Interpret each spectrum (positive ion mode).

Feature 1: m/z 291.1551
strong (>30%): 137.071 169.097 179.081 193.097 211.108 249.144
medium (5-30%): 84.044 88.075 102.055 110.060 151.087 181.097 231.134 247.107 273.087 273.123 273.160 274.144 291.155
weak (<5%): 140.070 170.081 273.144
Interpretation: Ion C12H23N2O6+, likely [M+H]+ of C12H22N2O6; structure open. RT = 1.5 min.
Peak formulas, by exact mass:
- 84.044 C4H6NO+
- 88.075 C4H10NO+
- 102.055 C4H8NO2+
- 110.060 C6H8NO+
- 137.071 C7H9N2O+
- 140.070 C7H10NO2+
- 151.087 C8H11N2O+
- 169.097 C8H13N2O2+
- 170.081 C8H12NO3+
- 179.081 C9H11N2O2+
- 181.097 C9H13N2O2+
- 193.097 C10H13N2O2+
- 211.108 C10H15N2O3+
- 231.134 C10H19N2O4+
- 249.144 C10H21N2O5+
- 273.144 C12H21N2O5+
- 291.155 C12H23N2O6+ (precursor)

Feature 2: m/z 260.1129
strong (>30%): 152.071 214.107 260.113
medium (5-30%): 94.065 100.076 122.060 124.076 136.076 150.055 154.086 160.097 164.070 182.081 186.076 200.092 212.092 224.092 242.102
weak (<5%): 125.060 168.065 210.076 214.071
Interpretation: Ion C11H18NO6+, likely [M+H]+ of C11H17NO6; structure open. Likely class: Carboxylic acids and derivatives. RT = 1.4 min.
Peak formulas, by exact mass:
- 94.065 C6H8N+
- 100.076 C5H10NO+
- 122.060 C7H8NO+
- 124.076 C7H10NO+
- 125.060 C7H9O2+
- 136.076 C8H10NO+
- 150.055 C8H8NO2+
- 152.071 C8H10NO2+
- 154.086 C8H12NO2+
- 160.097 C7H14NO3+
- 164.070 C9H10NO2+
- 168.065 C8H10NO3+
- 182.081 C9H12NO3+
- 186.076 C8H12NO4+
- 200.092 C9H14NO4+
- 210.076 C10H12NO4+
- 212.092 C10H14NO4+
- 214.071 C9H12NO5+
- 214.107 C10H16NO4+
- 224.092 C11H14NO4+
- 242.102 C11H16NO5+
- 260.113 C11H18NO6+ (precursor)

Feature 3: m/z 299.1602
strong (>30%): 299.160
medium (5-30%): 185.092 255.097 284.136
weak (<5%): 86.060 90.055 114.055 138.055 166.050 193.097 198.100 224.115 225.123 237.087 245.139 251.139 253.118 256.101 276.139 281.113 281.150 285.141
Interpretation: Ion C14H23N2O5+, likely [M+H]+ of C14H22N2O5; structure open. RT = 1.7 min.
Peak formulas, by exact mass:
- 86.060 C4H8NO+
- 90.055 C3H8NO2+
- 114.055 C5H8NO2+
- 138.055 C7H8NO2+
- 166.050 C8H8NO3+
- 185.092 C8H13N2O3+
- 193.097 C10H13N2O2+
- 224.115 C11H16N2O3+•
- 225.123 C11H17N2O3+
- 237.087 C11H13N2O4+
- 251.139 C13H19N2O3+
- 253.118 C12H17N2O4+
- 255.097 C11H15N2O5+
- 281.150 C14H21N2O4+
- 284.136 C13H20N2O5+•
- 299.160 C14H23N2O5+ (precursor)

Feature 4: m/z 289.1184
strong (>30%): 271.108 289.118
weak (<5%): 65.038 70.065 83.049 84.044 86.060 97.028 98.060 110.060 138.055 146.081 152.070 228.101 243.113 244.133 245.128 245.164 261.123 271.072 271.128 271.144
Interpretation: The ion is C15H17N2O4+. RT = 1.8 min.
Peak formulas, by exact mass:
- 84.044 C4H6NO+
- 98.060 C5H8NO+
- 228.101 C14H14NO2+
- 243.113 C14H15N2O2+
- 245.128 C14H17N2O2+
- 271.108 C15H15N2O3+
- 289.118 C15H17N2O4+ (precursor)

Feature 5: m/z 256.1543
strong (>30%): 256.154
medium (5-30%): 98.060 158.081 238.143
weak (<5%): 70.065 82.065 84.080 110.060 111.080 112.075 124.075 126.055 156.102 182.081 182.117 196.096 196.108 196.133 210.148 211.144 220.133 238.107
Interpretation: The ion is C13H22NO4+. RT = 1.7 min.
Peak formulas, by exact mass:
- 70.065 C4H8N+
- 82.065 C5H8N+
- 84.080 C5H10N+
- 98.060 C5H8NO+
- 110.060 C6H8NO+
- 111.080 C7H11O+
- 112.075 C6H10NO+
- 124.075 C7H10NO+
- 126.055 C6H8NO2+
- 156.102 C8H14NO2+
- 158.081 C7H12NO3+
- 182.081 C9H12NO3+
- 182.117 C10H16NO2+
- 196.096 C10H14NO3+
- 196.133 C11H18NO2+
- 210.148 C12H20NO2+
- 220.133 C13H18NO2+
- 238.143 C13H20NO3+
- 256.154 C13H22NO4+ (precursor)

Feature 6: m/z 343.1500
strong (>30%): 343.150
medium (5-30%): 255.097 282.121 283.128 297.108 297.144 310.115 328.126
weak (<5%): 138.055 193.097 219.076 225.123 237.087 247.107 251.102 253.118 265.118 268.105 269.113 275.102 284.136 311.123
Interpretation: Ion C15H23N2O7+, likely [M+H]+ of C15H22N2O7; structure open. Likely class: Carboxylic acids and derivatives. RT = 1.5 min.
Peak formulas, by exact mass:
- 138.055 C7H8NO2+
- 193.097 C10H13N2O2+
- 225.123 C11H17N2O3+
- 237.087 C11H13N2O4+
- 247.107 C13H15N2O3+
- 251.102 C12H15N2O4+
- 253.118 C12H17N2O4+
- 255.097 C11H15N2O5+
- 265.118 C13H17N2O4+
- 268.105 C12H16N2O5+•
- 269.113 C12H17N2O5+
- 275.102 C14H15N2O4+
- 282.121 C13H18N2O5+•
- 283.128 C13H19N2O5+
- 284.136 C13H20N2O5+•
- 297.108 C13H17N2O6+
- 297.144 C14H21N2O5+
- 310.115 C14H18N2O6+•
- 311.123 C14H19N2O6+
- 328.126 C14H20N2O7+•
- 343.150 C15H23N2O7+ (precursor)

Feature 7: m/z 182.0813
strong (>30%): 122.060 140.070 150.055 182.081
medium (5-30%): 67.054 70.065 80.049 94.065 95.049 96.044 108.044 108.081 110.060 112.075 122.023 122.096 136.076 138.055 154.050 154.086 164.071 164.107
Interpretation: The ion is C9H12NO3+. RT = 1.4 min.
Peak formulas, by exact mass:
- 67.054 C5H7+
- 70.065 C4H8N+
- 80.049 C5H6N+
- 94.065 C6H8N+
- 95.049 C6H7O+
- 96.044 C5H6NO+
- 108.044 C6H6NO+
- 108.081 C7H10N+
- 110.060 C6H8NO+
- 112.075 C6H10NO+
- 122.023 C6H4NO2+
- 122.060 C7H8NO+
- 136.076 C8H10NO+
- 138.055 C7H8NO2+
- 140.070 C7H10NO2+
- 150.055 C8H8NO2+
- 154.050 C7H8NO3+
- 154.086 C8H12NO2+
- 164.071 C9H10NO2+
- 182.081 C9H12NO3+ (precursor)

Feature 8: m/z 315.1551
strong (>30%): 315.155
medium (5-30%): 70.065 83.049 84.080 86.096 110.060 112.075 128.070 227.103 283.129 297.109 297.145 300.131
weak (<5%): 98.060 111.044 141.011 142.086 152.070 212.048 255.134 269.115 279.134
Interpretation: The ion is C14H23N2O6+. RT = 1.8 min.
Peak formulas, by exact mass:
- 70.065 C4H8N+
- 83.049 C5H7O+
- 84.080 C5H10N+
- 86.096 C5H12N+
- 98.060 C5H8NO+
- 110.060 C6H8NO+
- 111.044 C6H7O2+
- 112.075 C6H10NO+
- 128.070 C6H10NO2+
- 142.086 C7H12NO2+
- 152.070 C8H10NO2+
- 279.134 C14H19N2O4+
- 283.129 C13H19N2O5+
- 300.131 C13H20N2O6+•
- 315.155 C14H23N2O6+ (precursor)

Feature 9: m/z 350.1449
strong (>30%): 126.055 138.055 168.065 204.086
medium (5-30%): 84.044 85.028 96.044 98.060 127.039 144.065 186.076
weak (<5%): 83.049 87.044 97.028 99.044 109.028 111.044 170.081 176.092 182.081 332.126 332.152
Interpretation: The ion is C14H24NO9+. RT = 1.4 min.
Peak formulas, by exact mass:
- 83.049 C5H7O+
- 84.044 C4H6NO+
- 85.028 C4H5O2+
- 96.044 C5H6NO+
- 98.060 C5H8NO+
- 111.044 C6H7O2+
- 126.055 C6H8NO2+
- 127.039 C6H7O3+
- 138.055 C7H8NO2+
- 144.065 C6H10NO3+
- 168.065 C8H10NO3+
- 176.092 C7H14NO4+
- 186.076 C8H12NO4+
- 204.086 C8H14NO5+

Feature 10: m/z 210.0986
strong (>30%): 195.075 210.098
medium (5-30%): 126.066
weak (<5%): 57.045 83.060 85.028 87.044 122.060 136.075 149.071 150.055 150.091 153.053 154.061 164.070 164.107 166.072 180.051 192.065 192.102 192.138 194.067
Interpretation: Ion C8H12N5O2+, likely [M+H]+ of C8H11N5O2; structure open. Likely class: Imidazopyrimidines. RT = 1.7 min.
Peak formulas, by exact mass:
- 57.045 C2H5N2+
- 87.044 C4H7O2+
- 126.066 C5H8N3O+
- 154.061 C6H8N3O2+
- 166.072 C6H8N5O+
- 195.075 C7H9N5O2+•
- 210.098 C8H12N5O2+ (precursor)
Structure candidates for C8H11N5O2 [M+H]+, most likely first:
- 8-hydroxy-6-imino-1,3,9-trimethylpurin-2-one, Cn1c(=N)c2nc(O)n(C)c2n(C)c1=O: 0.08
- 2-amino-6-methoxy-7,9-dimethylpurin-8-one, COc1nc(N)nc2c1n(C)c(=O)n2C: 0.06
- 8-Aminocaffeine, Cn1c(=O)c2c(nc(N)n2C)n(C)c1=O: 0.04
- Cn1c(=O)c2c(nc(O)n2C)n(C)c1=N (in silico): 0.03
- something else: 0.79

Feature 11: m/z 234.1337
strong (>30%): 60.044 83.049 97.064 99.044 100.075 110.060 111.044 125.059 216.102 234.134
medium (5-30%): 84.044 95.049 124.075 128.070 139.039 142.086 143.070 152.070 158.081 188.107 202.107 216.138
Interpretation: Ion C10H20NO5+, likely [M+H]+ of C10H19NO5; structure open. Likely class: Organooxygen compounds. RT = 1.7 min.
Peak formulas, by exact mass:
- 60.044 C2H6NO+
- 83.049 C5H7O+
- 84.044 C4H6NO+
- 95.049 C6H7O+
- 97.064 C6H9O+
- 99.044 C5H7O2+
- 100.075 C5H10NO+
- 110.060 C6H8NO+
- 111.044 C6H7O2+
- 124.075 C7H10NO+
- 125.059 C7H9O2+
- 128.070 C6H10NO2+
- 139.039 C7H7O3+
- 142.086 C7H12NO2+
- 143.070 C7H11O3+
- 152.070 C8H10NO2+
- 158.081 C7H12NO3+
- 202.107 C9H16NO4+
- 234.134 C10H20NO5+ (precursor)

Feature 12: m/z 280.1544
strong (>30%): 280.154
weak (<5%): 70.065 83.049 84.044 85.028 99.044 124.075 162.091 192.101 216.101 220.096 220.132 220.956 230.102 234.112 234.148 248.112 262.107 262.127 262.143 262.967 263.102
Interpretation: The ion is C15H22NO4+. RT = 1.5 min.
Peak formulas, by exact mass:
- 70.065 C4H8N+
- 83.049 C5H7O+
- 84.044 C4H6NO+
- 85.028 C4H5O2+
- 99.044 C5H7O2+
- 124.075 C7H10NO+
- 162.091 C10H12NO+
- 192.101 C11H14NO2+
- 216.101 C13H14NO2+
- 220.096 C12H14NO3+
- 220.132 C13H18NO2+
- 234.112 C13H16NO3+
- 234.148 C14H20NO2+
- 262.143 C15H20NO3+
- 280.154 C15H22NO4+ (precursor)

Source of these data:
Acquired on: Orbitrap Fusion Lumos
Study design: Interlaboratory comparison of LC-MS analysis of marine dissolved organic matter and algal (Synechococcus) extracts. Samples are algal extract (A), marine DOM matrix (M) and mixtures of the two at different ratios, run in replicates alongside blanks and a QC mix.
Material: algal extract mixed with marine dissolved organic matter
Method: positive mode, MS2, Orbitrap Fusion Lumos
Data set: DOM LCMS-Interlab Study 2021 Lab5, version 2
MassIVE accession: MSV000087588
